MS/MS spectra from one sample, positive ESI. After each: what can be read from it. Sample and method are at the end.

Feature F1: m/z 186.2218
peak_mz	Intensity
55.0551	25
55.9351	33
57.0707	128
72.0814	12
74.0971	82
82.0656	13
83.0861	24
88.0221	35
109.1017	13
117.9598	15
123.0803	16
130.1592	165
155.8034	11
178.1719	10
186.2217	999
Ion formula C12H28N+; adduct and structure open. Class: Organonitrogen compounds. Retention 328 s.
Peak formulas, by exact mass: m/z 186.2217 precursor | m/z 130.1592 C8H20N+ loss of C4H8 | m/z 83.0861 C6H11+ | m/z 74.0971 C4H12N+ | m/z 72.0814 C4H10N+ | m/z 57.0707 C4H9+ | m/z 55.0551 C4H7+

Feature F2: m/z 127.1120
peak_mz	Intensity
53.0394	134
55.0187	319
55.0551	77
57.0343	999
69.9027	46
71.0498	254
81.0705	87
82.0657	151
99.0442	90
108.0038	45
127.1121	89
C8H15O+; most likely C8H14O as [M+H]+. No structure assigned. Retention 338 s.
Peak formulas, by exact mass: m/z 127.1121 precursor | m/z 81.0705 C6H9+ loss of C2H6O | m/z 71.0498 C4H7O+ loss of C4H8 | m/z 57.0343 C3H5O+ loss of C5H10 | m/z 55.0551 C4H7+ loss of C4H8O | m/z 55.0187 C3H3O+ loss of C5H12 | m/z 53.0394 C4H5+ loss of C4H10O
Structure candidates for C8H14O [M+H]+, most likely first: octenal, CCCCCC=CC=O: 0.46 | Oct-1-en-3-one, C=CC(=O)CCCCC: 0.20 | 5-methylhept-1-en-3-one, C=CC(=O)CC(C)CC: 0.04 | not listed: 0.30

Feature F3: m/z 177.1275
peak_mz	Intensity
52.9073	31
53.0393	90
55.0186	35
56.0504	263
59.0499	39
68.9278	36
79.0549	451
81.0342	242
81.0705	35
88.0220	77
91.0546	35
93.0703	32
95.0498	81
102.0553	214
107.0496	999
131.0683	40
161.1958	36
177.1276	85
Ion formula C12H17O+; adduct and structure open. Retention 349 s.
Peak formulas, by exact mass: m/z 177.1276 precursor | m/z 107.0496 C7H7O+ loss of C5H10 | m/z 95.0498 C6H7O+ loss of C6H10 | m/z 81.0342 C5H5O+ loss of C7H12 | m/z 79.0549 C6H7+ loss of C6H10O | m/z 53.0393 C4H5+
Structure candidates for C12H16O [M+H]+, most likely first: 2-octa-1,2-dienylfuran, CCCCCC=C=Cc1ccco1: 0.39 | C#CC(=O)C=CC=CCCCCC (in silico): 0.06 | not listed: 0.55

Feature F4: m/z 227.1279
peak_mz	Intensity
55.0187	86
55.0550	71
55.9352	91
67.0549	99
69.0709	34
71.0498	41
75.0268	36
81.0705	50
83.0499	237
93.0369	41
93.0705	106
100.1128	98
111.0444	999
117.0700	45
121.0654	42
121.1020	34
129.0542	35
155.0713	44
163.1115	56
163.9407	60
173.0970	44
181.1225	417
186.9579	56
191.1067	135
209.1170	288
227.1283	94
C12H19O4+; most likely C12H18O4 as [M+H]+. No structure assigned. Retention 353 s.
Peak formulas, by exact mass: m/z 227.1283 precursor | m/z 191.1067 C12H15O2+ loss of 2 H2O | m/z 181.1225 C11H17O2+ loss of CH2O2 | m/z 173.0970 C12H13O+ loss of 3 H2O | m/z 163.1115 C11H15O+ loss of CH2O2 + H2O | m/z 155.0713 C8H11O3+ loss of C4H8O | m/z 121.0654 C8H9O+ | m/z 117.0700 C9H9+ | m/z 111.0444 C6H7O2+ | m/z 93.0705 C7H9+ | m/z 83.0499 C5H7O+ | m/z 81.0705 C6H9+ | m/z 71.0498 C4H7O+ | m/z 67.0549 C5H7+ | m/z 55.0550 C4H7+ | m/z 55.0187 C3H3O+

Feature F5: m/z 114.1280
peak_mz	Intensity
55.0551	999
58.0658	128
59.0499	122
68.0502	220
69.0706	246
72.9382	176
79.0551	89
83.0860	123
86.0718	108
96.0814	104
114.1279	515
C7H16N+; most likely C7H15N as [M+H]+. No structure assigned. Retention 363 s.
Peak formulas, by exact mass: m/z 114.1279 precursor | m/z 83.0860 C6H11+ loss of CH5N | m/z 69.0706 C5H9+ loss of C2H7N | m/z 58.0658 C3H8N+ loss of C4H8 | m/z 55.0551 C4H7+ loss of C3H9N

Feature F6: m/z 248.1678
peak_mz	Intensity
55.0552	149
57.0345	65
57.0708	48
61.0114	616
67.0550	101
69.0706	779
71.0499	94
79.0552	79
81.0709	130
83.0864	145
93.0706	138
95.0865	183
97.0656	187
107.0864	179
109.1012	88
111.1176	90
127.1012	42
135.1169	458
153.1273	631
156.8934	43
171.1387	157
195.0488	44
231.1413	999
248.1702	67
Ion formula C12H26NO2S+; adduct and structure open. Retention 343 s.
Peak formulas, by exact mass: m/z 248.1702 precursor | m/z 231.1413 C12H23O2S+ loss of NH3 | m/z 171.1387 C10H19O2+ loss of C2H7NS | m/z 153.1273 C10H17O+ loss of C2H9NOS | m/z 135.1169 C10H15+ | m/z 111.1176 C8H15+ | m/z 109.1012 C8H13+ | m/z 107.0864 C8H11+ | m/z 97.0656 C6H9O+ | m/z 95.0865 C7H11+ | m/z 93.0706 C7H9+ | m/z 83.0864 C6H11+ | m/z 81.0709 C6H9+ | m/z 79.0552 C6H7+ | m/z 71.0499 C4H7O+ | m/z 69.0706 C5H9+ | m/z 67.0550 C5H7+ | m/z 61.0114 C2H5S+ | m/z 57.0708 C4H9+ | m/z 57.0345 C3H5O+ | m/z 55.0552 C4H7+

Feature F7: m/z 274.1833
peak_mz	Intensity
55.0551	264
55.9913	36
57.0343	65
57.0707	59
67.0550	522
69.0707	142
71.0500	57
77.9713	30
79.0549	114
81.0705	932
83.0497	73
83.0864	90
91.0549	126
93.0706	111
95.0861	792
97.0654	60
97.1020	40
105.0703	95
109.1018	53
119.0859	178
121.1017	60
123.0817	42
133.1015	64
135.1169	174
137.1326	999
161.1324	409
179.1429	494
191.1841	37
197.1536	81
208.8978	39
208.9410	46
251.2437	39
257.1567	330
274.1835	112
Ion formula C14H28NO2S+; adduct and structure open. Retention 365 s.
Peak formulas, by exact mass: m/z 274.1835 precursor | m/z 197.1536 C12H21O2+ loss of C2H7NS | m/z 179.1429 C12H19O+ loss of C2H9NOS | m/z 161.1324 C12H17+ | m/z 137.1326 C10H17+ | m/z 135.1169 C10H15+ | m/z 133.1015 C10H13+ | m/z 123.0817 C8H11O+ | m/z 121.1017 C9H13+ | m/z 119.0859 C9H11+ | m/z 109.1018 C8H13+ | m/z 105.0703 C8H9+ | m/z 97.0654 C6H9O+ | m/z 95.0861 C7H11+ | m/z 93.0706 C7H9+ | m/z 91.0549 C7H7+ | m/z 83.0864 C6H11+ | m/z 83.0497 C5H7O+ | m/z 81.0705 C6H9+ | m/z 79.0549 C6H7+ | m/z 71.0500 C4H7O+ | m/z 69.0707 C5H9+ | m/z 67.0550 C5H7+ | m/z 57.0707 C4H9+ | m/z 57.0343 C3H5O+ | m/z 55.0551 C4H7+

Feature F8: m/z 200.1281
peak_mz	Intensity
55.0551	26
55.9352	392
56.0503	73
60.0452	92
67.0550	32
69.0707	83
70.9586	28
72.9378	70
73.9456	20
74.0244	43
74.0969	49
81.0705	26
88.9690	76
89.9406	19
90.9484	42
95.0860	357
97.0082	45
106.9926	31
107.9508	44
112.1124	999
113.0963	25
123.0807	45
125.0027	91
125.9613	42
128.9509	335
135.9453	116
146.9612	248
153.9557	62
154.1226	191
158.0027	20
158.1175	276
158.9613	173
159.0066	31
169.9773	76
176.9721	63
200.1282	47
Ion formula C10H18NO3+; adduct and structure open. Retention 340 s.
Peak formulas, by exact mass: m/z 200.1282 precursor | m/z 158.1175 C8H16NO2+ loss of C2H2O | m/z 154.1226 C9H16NO+ loss of CH2O2 | m/z 123.0807 C8H11O+ loss of C2H7NO2 | m/z 112.1124 C7H14N+ loss of C3H4O3 | m/z 95.0860 C7H11+ | m/z 74.0969 C4H12N+ | m/z 74.0244 C2H4NO2+ | m/z 69.0707 C5H9+ | m/z 60.0452 C2H6NO+ | m/z 56.0503 C3H6N+
Structure candidates for C10H17NO3 [M+H]+, most likely first: CCCC=CCC(NC(C)=O)C(=O)O (in silico): 0.15 | 2-acetamido-6-methylhept-5-enoic acid, CC(=O)NC(CCC=C(C)C)C(=O)O: 0.05 | not listed: 0.80

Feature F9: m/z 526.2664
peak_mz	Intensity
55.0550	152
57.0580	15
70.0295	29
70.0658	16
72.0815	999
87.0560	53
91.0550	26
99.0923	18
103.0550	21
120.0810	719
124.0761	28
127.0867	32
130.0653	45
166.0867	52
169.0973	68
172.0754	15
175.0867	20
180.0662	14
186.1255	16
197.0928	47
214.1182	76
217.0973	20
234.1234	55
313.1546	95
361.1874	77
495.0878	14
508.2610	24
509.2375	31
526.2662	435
C27H36N5O6+; most likely C27H35N5O6 as [M+H]+. No structure assigned. Retention 315 s.
Peak formulas, by exact mass: m/z 526.2662 precursor | m/z 361.1874 C18H25N4O4+ | m/z 197.0928 C9H13N2O3+ | m/z 169.0973 C8H13N2O2+ | m/z 166.0867 C9H12NO2+ | m/z 130.0653 C9H8N+ | m/z 120.0810 C8H10N+ | m/z 87.0560 C3H7N2O+ | m/z 72.0815 C4H10N+ | m/z 55.0550 C4H7+
Structure candidates for C27H35N5O6 [M+H]+, most likely first: CC(C)C(N)C(=O)NC(CC(N)=O)C(=O)NC(Cc1ccccc1)C(=O)NC(Cc1ccccc1)C(=O)O (in silico): 0.22 | not listed: 0.78

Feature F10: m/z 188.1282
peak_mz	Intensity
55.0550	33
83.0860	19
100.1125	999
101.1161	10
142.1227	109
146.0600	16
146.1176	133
C9H18NO3+; most likely C9H17NO3 as [M+H]+. No structure assigned. Class: Carboxylic acids and derivatives. Retention 337 s.
Peak formulas, by exact mass: m/z 146.1176 C7H16NO2+ loss of C2H2O | m/z 142.1227 C8H16NO+ loss of CH2O2 | m/z 100.1125 C6H14N+ loss of C3H4O3
Structure candidates for C9H17NO3 [M+H]+, most likely first: 2-acetamidoheptanoic acid, CCCCCC(NC(C)=O)C(=O)O: 0.32 | not listed: 0.68

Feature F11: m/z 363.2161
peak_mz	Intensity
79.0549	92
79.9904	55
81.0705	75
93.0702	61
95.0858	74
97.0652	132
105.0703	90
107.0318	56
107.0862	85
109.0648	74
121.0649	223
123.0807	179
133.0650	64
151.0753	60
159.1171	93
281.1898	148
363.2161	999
C21H31O5+; most likely C21H30O5 as [M+H]+. No structure assigned. Retention 365 s.
Peak formulas, by exact mass: m/z 363.2161 precursor | m/z 159.1171 C12H15+ | m/z 151.0753 C9H11O2+ | m/z 133.0650 C9H9O+ | m/z 123.0807 C8H11O+ | m/z 121.0649 C8H9O+ | m/z 109.0648 C7H9O+ | m/z 107.0862 C8H11+ | m/z 105.0703 C8H9+ | m/z 97.0652 C6H9O+ | m/z 95.0858 C7H11+ | m/z 93.0702 C7H9+ | m/z 81.0705 C6H9+ | m/z 79.9904 C4O2+• | m/z 79.0549 C6H7+
Structure candidates for C21H30O5 [M+H]+, most likely first: 18-hydroxycorticosterone, CC12CCC(=O)C=C1CCC1C2C(O)CC2(CO)C(C(=O)CO)CCC12: 0.21 | Hydrocortisone, CC12CCC(=O)C=C1CCC1C2C(O)CC2(C)C1CCC2(O)C(=O)CO: 0.19 | CC12CCC(=O)C=C1CCC1C2C(O)CC2(C)C(C(O)C(=O)O)CCC12: 0.12 | CC12CCC(=O)C=C1CCC1C3CCC(O)(C(=O)CO)C3(C)CCC12O: 0.07 | not listed: 0.41

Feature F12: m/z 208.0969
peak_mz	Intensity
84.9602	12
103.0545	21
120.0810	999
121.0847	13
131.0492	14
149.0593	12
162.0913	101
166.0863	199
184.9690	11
Neutral formula C11H13NO3 ([M+H]+); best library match N-acetylphenylalanine, SMILES CC(=O)NC(Cc1ccccc1)C(=O)O. No standard was run, so an isomer is possible. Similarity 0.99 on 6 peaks. Retention 319 s.
Peak formulas, by exact mass: m/z 166.0863 C9H12NO2+ loss of C2H2O | m/z 162.0913 C10H12NO+ loss of CH2O2 | m/z 131.0492 C9H7O+ loss of C2H7NO2 | m/z 120.0810 C8H10N+ phenylalanine immonium | m/z 103.0545 C8H7+

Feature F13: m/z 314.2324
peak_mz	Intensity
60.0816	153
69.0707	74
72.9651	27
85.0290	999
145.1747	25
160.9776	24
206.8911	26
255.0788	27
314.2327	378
Ion formula C17H32NO4+; adduct and structure open. Retention 358 s.
Peak formulas, by exact mass: m/z 314.2327 precursor | m/z 85.0290 C4H5O2+ | m/z 69.0707 C5H9+ | m/z 60.0816 C3H10N+

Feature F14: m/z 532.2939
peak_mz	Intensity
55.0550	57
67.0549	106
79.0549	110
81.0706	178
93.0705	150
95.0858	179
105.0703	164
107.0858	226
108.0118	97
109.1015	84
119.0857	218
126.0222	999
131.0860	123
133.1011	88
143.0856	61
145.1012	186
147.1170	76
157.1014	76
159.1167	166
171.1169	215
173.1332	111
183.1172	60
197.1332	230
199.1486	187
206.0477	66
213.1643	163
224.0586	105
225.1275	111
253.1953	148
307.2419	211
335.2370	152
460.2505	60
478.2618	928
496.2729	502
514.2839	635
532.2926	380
C26H46NO8S+; most likely C26H45NO8S as [M+H]+. No structure assigned. Retention 346 s.
Peak formulas, by exact mass: m/z 532.2926 precursor | m/z 514.2839 C26H44NO7S+ loss of H2O | m/z 496.2729 C26H42NO6S+ loss of 2 H2O | m/z 335.2370 C24H31O+ | m/z 253.1953 C19H25+ | m/z 225.1275 C16H17O+ | m/z 224.0586 C7H14NO5S+ | m/z 213.1643 C16H21+ | m/z 199.1486 C15H19+ | m/z 197.1332 C15H17+ | m/z 183.1172 C14H15+ | m/z 173.1332 C13H17+ | m/z 171.1169 C13H15+ | m/z 159.1167 C12H15+ | m/z 157.1014 C12H13+ | m/z 147.1170 C11H15+ | m/z 145.1012 C11H13+ | m/z 143.0856 C11H11+ | m/z 133.1011 C10H13+ | m/z 131.0860 C10H11+ | m/z 126.0222 C2H8NO3S+ | m/z 119.0857 C9H11+ | m/z 109.1015 C8H13+ | m/z 108.0118 C2H6NO2S+ | m/z 107.0858 C8H11+ | m/z 105.0703 C8H9+ | m/z 95.0858 C7H11+ | m/z 93.0705 C7H9+ | m/z 81.0706 C6H9+ | m/z 79.0549 C6H7+ | m/z 67.0549 C5H7+ | m/z 55.0550 C4H7+
Structure candidates for C26H45NO8S [M+H]+, most likely first: CC(CC(O)C(=O)NCCS(=O)(=O)O)C1CCC2C3C(O)CC4CC(O)CCC4(C)C3CC(O)C12C: 0.23 | CC(CC(O)C(=O)NCCS(=O)(=O)O)C1CC(O)C2C3C(O)CC4CC(O)CCC4(C)C3CCC12C: 0.07 | not listed: 0.70

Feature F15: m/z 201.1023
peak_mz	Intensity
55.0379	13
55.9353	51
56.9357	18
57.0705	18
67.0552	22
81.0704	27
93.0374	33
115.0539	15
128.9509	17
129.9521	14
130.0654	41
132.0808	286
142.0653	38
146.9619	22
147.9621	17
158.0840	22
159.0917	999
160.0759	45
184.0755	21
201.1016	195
Ion formula C12H13N2O+; adduct and structure open. Retention 325 s.
Peak formulas, by exact mass: m/z 201.1016 precursor | m/z 160.0759 C10H10NO+ loss of C2H3N | m/z 159.0917 C10H11N2+ loss of C2H2O | m/z 132.0808 C9H10N+ loss of C3H3NO | m/z 130.0654 C9H8N+ loss of C3H5NO

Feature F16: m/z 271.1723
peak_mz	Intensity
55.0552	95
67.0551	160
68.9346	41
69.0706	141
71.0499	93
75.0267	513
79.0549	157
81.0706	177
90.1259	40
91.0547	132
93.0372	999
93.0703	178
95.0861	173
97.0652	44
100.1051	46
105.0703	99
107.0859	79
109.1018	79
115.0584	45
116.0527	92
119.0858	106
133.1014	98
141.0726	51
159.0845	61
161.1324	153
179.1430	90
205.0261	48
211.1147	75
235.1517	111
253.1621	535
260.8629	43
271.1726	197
The ion is best explained as C15H27O2S+. Retention 344 s.
Peak formulas, by exact mass: m/z 271.1726 precursor | m/z 253.1621 C15H25OS+ loss of H2O | m/z 235.1517 C15H23S+ loss of 2 H2O | m/z 179.1430 C12H19O+ loss of C3H8OS | m/z 161.1324 C12H17+ | m/z 159.0845 C8H15OS+ | m/z 133.1014 C10H13+ | m/z 119.0858 C9H11+ | m/z 115.0584 C6H11S+ | m/z 109.1018 C8H13+ | m/z 107.0859 C8H11+ | m/z 105.0703 C8H9+ | m/z 97.0652 C6H9O+ | m/z 95.0861 C7H11+ | m/z 93.0703 C7H9+ | m/z 93.0372 C3H9OS+ | m/z 91.0547 C7H7+ | m/z 81.0706 C6H9+ | m/z 79.0549 C6H7+ | m/z 75.0267 C3H7S+ | m/z 71.0499 C4H7O+ | m/z 69.0706 C5H9+ | m/z 67.0551 C5H7+ | m/z 55.0552 C4H7+

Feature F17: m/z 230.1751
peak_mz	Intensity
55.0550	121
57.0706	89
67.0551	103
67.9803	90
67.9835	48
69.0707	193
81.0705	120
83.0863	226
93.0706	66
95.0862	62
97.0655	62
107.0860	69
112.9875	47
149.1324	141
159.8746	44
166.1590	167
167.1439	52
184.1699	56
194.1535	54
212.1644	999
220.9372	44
C12H24NO3+; most likely C12H23NO3 as [M+H]+. No structure assigned. Retention 358 s.
Peak formulas, by exact mass: m/z 212.1644 C12H22NO2+ loss of H2O | m/z 184.1699 C11H22NO+ loss of CH2O2 | m/z 167.1439 C11H19O+ loss of CH5NO2 | m/z 166.1590 C11H20N+ loss of CH2O2 + H2O | m/z 149.1324 C11H17+ loss of CH7NO3 | m/z 107.0860 C8H11+ | m/z 97.0655 C6H9O+ | m/z 95.0862 C7H11+ | m/z 93.0706 C7H9+ | m/z 83.0863 C6H11+ | m/z 81.0705 C6H9+ | m/z 69.0707 C5H9+ | m/z 67.0551 C5H7+ | m/z 57.0706 C4H9+ | m/z 55.0550 C4H7+

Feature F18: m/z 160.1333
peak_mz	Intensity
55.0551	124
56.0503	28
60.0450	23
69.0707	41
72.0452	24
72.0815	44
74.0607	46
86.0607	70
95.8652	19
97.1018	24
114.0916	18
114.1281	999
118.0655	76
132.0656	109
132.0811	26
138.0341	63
Level 3: related to the [M+H]+ ion of a known compound, CCC=CCCCNC(C)C(=O)O, with -C2H2 (-26.0157 Da). So [M+H]+ of C8H17NO2. The link is tentative. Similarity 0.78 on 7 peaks. Retention 364 s.
Peak formulas, by exact mass: m/z 114.1281 C7H16N+ loss of CH2O2 | m/z 97.1018 C7H13+ loss of CH5NO2 | m/z 74.0607 C3H8NO+ loss of C5H10O | m/z 72.0815 C4H10N+ loss of C4H8O2 | m/z 69.0707 C5H9+ loss of C3H9NO2 | m/z 56.0503 C3H6N+ | m/z 55.0551 C4H7+

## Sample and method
Source: Mus musculus domesticus
MS platform: Q Exactive
Material: serum
Dataset: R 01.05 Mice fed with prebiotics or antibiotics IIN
Tags: Mice serum, antibiotics, prebiotics
Repository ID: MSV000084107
